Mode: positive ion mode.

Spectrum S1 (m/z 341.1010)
{186.084, 25}
{207.079, 25} <C15H11O+ (loss of C4H6O5)>
{213.055, 30} <C13H9O3+ (loss of C6H8O3)>
{225.054, 30} <C14H9O3+ (loss of C5H8O3)>
{236.045, 31} <C15H8O3+•>
{237.055, 29} <C15H9O3+ (loss of C4H8O3)>
{252.077, 52} <C16H12O3+•>
{269.081, 78} <C16H13O4+ (loss of C3H4O2)>
{269.977, 27}
{279.063, 28} <C17H11O4+ (loss of C2H6O2)>
{280.073, 77} <C17H12O4+•>
{285.075, 100} <C16H13O5+ (loss of C3H4O)>
{290.057, 30} <C18H10O4+•>
{308.066, 27} <C18H12O5+•>
Assignment: Likely formula C19H16O6 ([M+H]+, ion C19H17O6+). Estimated probability 0.92. It comes off at 8.1 min.
Possible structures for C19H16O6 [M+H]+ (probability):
8-O-Methyldihydrosterigmatocystin, COc1cccc2oc3c4c(cc(OC)c3c(=O)c12)OC1OCCC41, p=41%
C=Cc1c(OC)cc2c(c1O)C(=O)c1c(cc(OC)c(C)c1O)C2=O, p=3%
other, p=56%

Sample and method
Organism or sample type: Aspergillus section Flavi
MS platform: Agilent Quadrupole Time-of-Flight LC/MS
Time: 7 days
Extract: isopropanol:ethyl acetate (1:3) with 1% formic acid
Material: agar culture plugs
Medium: Czapek yeast agar (CYA)
Title: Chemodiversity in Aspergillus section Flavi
